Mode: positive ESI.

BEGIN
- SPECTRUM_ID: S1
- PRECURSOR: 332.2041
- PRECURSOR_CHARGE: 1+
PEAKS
135.0428 43 [C8H7O2+]
149.0946 42 [C10H13O+]
167.0686 78 [C9H11O3+]
187.1099 39
191.1047 221
205.1202 125 [C13H17O2+]
209.1151 73
215.1045 44 [C14H15O2+]
223.1306 324 [C13H19O3+]
233.1148 307 [C14H17O3+ (C2H13NO3 lost)]
251.1252 351 [C14H19O4+ (C2H11NO2 lost)]
265.1407 999 [C15H21O4+ (CH9NO2 lost)]
283.1512 65 [C15H23O5+ (CH7NO lost)]
297.1666 70 [C16H25O5+ (H2O + NH3 lost)]
END
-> Likely formula C16H26O6 ([M+NH4]+, ion C16H30NO6+). Estimated probability 1.00. tR 7.3 min.

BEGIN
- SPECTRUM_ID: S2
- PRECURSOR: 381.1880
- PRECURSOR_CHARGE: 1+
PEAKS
171.1150 143 [C13H15+]
173.0943 151 [C12H13O+]
187.1096 158 [C13H15O+]
201.0888 179 [C13H13O2+]
201.1254 165 [C14H17O+]
211.1094 164
215.1043 242 [C14H15O2+]
229.0834 135
229.1199 256 [C15H17O2+]
243.0990 175
243.1353 262 [C16H19O2+]
257.1145 175
257.1506 178 [C17H21O2+]
261.1097 147 [C15H17O4+]
261.1462 181 [C16H21O3+]
271.0938 138
271.1298 274 [C17H19O3+]
275.1255 145 [C16H19O4+]
275.1615 137 [C17H23O3+]
285.1454 245 [C18H21O3+ (C2H8O4 lost)]
289.1043 164
289.1404 348 [C17H21O4+ (C3H8O3 lost)]
303.1193 159 [C17H19O5+ (C3H10O2 lost)]
303.1557 371 [C18H23O4+ (C2H6O3 lost)]
307.1508 166 [C17H23O5+ (C3H6O2 lost)]
313.1403 139 [C19H21O4+ (CH8O3 lost)]
317.1352 186 [C18H21O5+ (C2H8O2 lost)]
321.1294 157 [C17H21O6+ (C3H8O lost)]
321.1654 258
331.1508 295 [C19H23O5+ (CH6O2 lost)]
331.1860 141
345.1654 141 [C20H25O5+ (2 H2O lost)]
349.1599 281
363.1760 262 [C20H27O6+ (H2O lost)]
363.2132 155
381.1855 999 [C20H29O7+ precursor]
END
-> Likely formula C20H28O7 ([M+H]+, ion C20H29O7+). Estimated probability 0.95. tR 7.5 min.

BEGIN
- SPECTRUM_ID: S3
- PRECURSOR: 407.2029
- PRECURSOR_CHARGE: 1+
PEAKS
227.1044 46 [C15H15O2+]
241.1193 57 [C16H17O2+]
255.0988 60
255.1351 67 [C17H19O2+]
259.1302 48 [C16H19O3+]
269.1147 64
269.1506 71 [C18H21O2+]
273.1459 52 [C17H21O3+]
283.1302 51
283.1661 54 [C19H23O2+]
287.1245 56 [C17H19O4+]
287.1614 56 [C18H23O3+]
297.1097 58
297.1456 93 [C19H21O3+]
301.1408 64 [C18H21O4+]
301.1771 49 [C19H25O3+]
311.1245 45 [C19H19O4+ (C3H12O3 lost)]
311.1611 77 [C20H23O3+ (C2H8O4 lost)]
315.1198 62
315.1561 77 [C19H23O4+ (C3H8O3 lost)]
329.1353 90 [C19H21O5+ (C3H10O2 lost)]
329.1713 130 [C20H25O4+ (C2H6O3 lost)]
333.1652 48
339.1562 46 [C21H23O4+ (CH8O3 lost)]
343.1503 65 [C20H23O5+ (C2H8O2 lost)]
343.1872 50 [C21H27O4+ (CH2O2 + H2O lost)]
347.1447 87 [C19H23O6+ (C3H8O lost)]
347.1806 67
357.1297 59
357.1659 102 [C21H25O5+ (CH6O2 lost)]
361.1974 61 [C21H29O5+ (CH2O2 lost)]
375.1382 85
375.1762 132 [C21H27O6+ (CH4O lost)]
389.1559 69
389.1923 129 [C22H29O6+ (H2O lost)]
407.2007 999 [C22H31O7+ precursor]
END
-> Likely formula C22H30O7 ([M+H]+, ion C22H31O7+). Likely class: Prenol lipids. Estimated probability 0.80. tR 7.5 min.

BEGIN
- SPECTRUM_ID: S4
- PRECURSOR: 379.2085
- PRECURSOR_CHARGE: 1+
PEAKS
149.0582 286 [C9H9O2+]
191.0683 243 [C11H11O3+]
199.1094 188 [C14H15O+]
203.1046 282 [C13H15O2+]
213.0889 174
217.1200 185 [C14H17O2+]
221.1150 196 [C13H17O3+]
227.1043 291
241.1198 256
245.1148 243 [C15H17O3+]
255.0990 276
255.1352 184
259.1303 262 [C16H19O3+]
263.1254 203 [C15H19O4+]
269.1146 210
269.1508 257 [C18H21O2+]
273.1097 355
273.1461 198 [C17H21O3+]
283.1663 253 [C19H23O2+ (C2H8O4 lost)]
287.1250 436
287.1614 235 [C18H23O3+ (C3H8O3 lost)]
293.1509 202 [C20H21O2+ (CH10O4 lost)]
301.1402 328 [C18H21O4+ (C3H10O2 lost)]
301.1766 245 [C19H25O3+ (C2H6O3 lost)]
305.1346 232 [C17H21O5+ (C4H10O lost)]
311.1609 317 [C20H23O3+ (CH8O3 lost)]
319.1501 252 [C18H23O5+ (C3H8O lost)]
329.1360 233
329.1717 355 [C20H25O4+ (CH6O2 lost)]
333.1665 220 [C19H25O5+ (C2H6O lost)]
343.1866 226 [C21H27O4+ (2 H2O lost)]
347.1446 316
347.1816 211 [C20H27O5+ (CH4O lost)]
361.1610 258
361.1976 559 [C21H29O5+ (H2O lost)]
379.2062 999 [C21H31O6+ precursor]
END
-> The ion is C21H31O6+. Estimated probability 0.99. tR 7.6 min.

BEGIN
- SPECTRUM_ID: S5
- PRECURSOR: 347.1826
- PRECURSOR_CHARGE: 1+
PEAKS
145.0996 109 [C11H13+]
157.0996 118 [C12H13+]
171.1149 140 [C13H15+]
173.0941 106 [C12H13O+]
183.1148 107 [C14H15+]
185.0942 107 [C13H13O+]
185.1308 116 [C14H17+]
197.1302 95 [C15H17+]
199.1093 141 [C14H15O+]
201.1253 100 [C14H17O+]
213.1251 159 [C15H17O+]
227.1043 169 [C15H15O2+]
227.1408 182 [C16H19O+]
241.1195 206 [C16H17O2+]
241.1560 119 [C17H21O+]
248.1335 126
255.0991 115
255.1349 167 [C17H19O2+ (C3H8O3 lost)]
259.1293 121
269.1144 186 [C17H17O3+ (C3H10O2 lost)]
269.1508 285 [C18H21O2+ (C2H6O3 lost)]
273.1093 96 [C16H17O4+ (C4H10O lost)]
273.1456 130 [C17H21O3+ (C3H6O2 lost)]
280.1596 183
283.1664 154 [C19H23O2+ (CH2O2 + H2O lost)]
287.1246 257 [C17H19O4+ (C3H8O lost)]
287.1609 328 [C18H23O3+ (C2H4O2 lost)]
297.1461 137 [C19H21O3+ (CH6O2 lost)]
301.1408 131 [C18H21O4+ (C2H6O lost)]
301.1768 221 [C19H25O3+ (CH2O2 lost)]
311.1615 127 [C20H23O3+ (2 H2O lost)]
315.1190 151
315.1555 233 [C19H23O4+ (CH4O lost)]
329.1354 149
329.1711 363 [C20H25O4+ (H2O lost)]
347.1810 999 [C20H27O5+ precursor]
END
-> The ion is C20H27O5+. Estimated probability 0.99. tR 7.5 min.

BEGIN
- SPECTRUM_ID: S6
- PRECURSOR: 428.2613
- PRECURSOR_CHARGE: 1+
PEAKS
121.1000 58 [C9H13+]
123.0792 67 [C8H11O+]
133.0999 52 [C10H13+]
140.1056 73 [C8H14NO+]
143.0689 41 [C7H11O3+]
157.0843 189 [C8H13O3+]
161.0945 79 [C11H13O+]
163.1101 72 [C11H15O+]
165.0893 999 [C10H13O2+]
175.1100 34
179.1049 68 [C11H15O2+]
179.1413 116 [C12H19O+]
189.0890 97 [C12H13O2+]
193.1204 42 [C12H17O2+]
195.1359 42 [C12H19O2+]
197.1151 847 [C11H17O3+]
198.1104 38
203.1046 75 [C13H15O2+]
207.0995 62 [C12H15O3+]
214.1415 230 [C11H20NO3+]
215.1256 138 [C11H19O4+]
216.1206 43 [C10H18NO4+]
221.1150 129 [C13H17O3+]
229.1562 40
235.1305 75 [C14H19O3+]
254.1725 138 [C14H24NO3+]
267.1715 39
285.1820 157 [C19H25O2+]
302.2085 41 [C19H28NO2+]
317.2080 218 [C20H29O3+]
360.2133 112 [C21H30NO4+ (CH8O3 lost)]
361.1613 37
379.1715 49
387.1746 46
392.2393 210 [C22H34NO5+ (2 H2O lost)]
410.2505 70 [C22H36NO6+ (H2O lost)]
END
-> Likely formula C22H37NO7 ([M+H]+, ion C22H38NO7+). Estimated probability 0.83. tR 7.4 min.

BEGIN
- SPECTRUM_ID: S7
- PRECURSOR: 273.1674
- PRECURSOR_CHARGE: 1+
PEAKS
121.1000 127 [C9H13+]
125.0585 263 [C7H9O2+]
135.1155 286 [C10H15+]
143.0689 38
145.0998 233 [C11H13+]
163.1101 999 [C11H15O+]
181.1204 30
191.1047 189 [C12H15O2+ (C2H10O3 lost)]
195.1360 334 [C12H19O2+ (C2H6O3 lost)]
209.1151 216 [C12H17O3+ (C2H8O2 lost)]
213.1252 31
241.1410 71 [C13H21O4+ (CH4O lost)]
273.1646 98 [C14H25O5+ precursor]
END
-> Likely formula C14H24O5 ([M+H]+, ion C14H25O5+). Estimated probability 0.93. tR 7.4 min.

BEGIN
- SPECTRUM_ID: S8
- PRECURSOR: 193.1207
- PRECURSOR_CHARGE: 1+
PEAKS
121.1000 30
123.0793 54 [C8H11O+ (C4H6O lost)]
131.0843 94 [C10H11+ (C2H6O2 lost)]
133.0635 34
133.0999 96 [C10H13+ (C2H4O2 lost)]
147.1153 999 [C11H15+ (CH2O2 lost)]
149.0946 274 [C10H13O+ (C2H4O lost)]
157.0996 46 [C12H13+ (2 H2O lost)]
165.1257 197 [C11H17O+ (CO lost)]
175.1100 209 [C12H15O+ (H2O lost)]
193.1203 584 [C12H17O2+ precursor]
END
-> The ion is C12H17O2+. Estimated probability 1.00. tR 7.3 min.

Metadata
Listed for the study as a whole: Synechococcus, environmental samples
Instrument: Orbitrap Fusion
Study design: Interlaboratory comparison of LC-MS analysis of marine dissolved organic matter and algal extracts. Samples include an algal extract, a marine DOM sample and dilutions of the algal extract in the marine DOM matrix, measured in positive mode.
Preparation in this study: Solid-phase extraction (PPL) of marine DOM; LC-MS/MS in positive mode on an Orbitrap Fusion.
Material: algal extract diluted in marine DOM
Method: positive mode MS2, Orbitrap Fusion
Data set: DOM Interlab-LCMS 2021 - lab20
Keywords: DOM, Inter-Lab study
Accession: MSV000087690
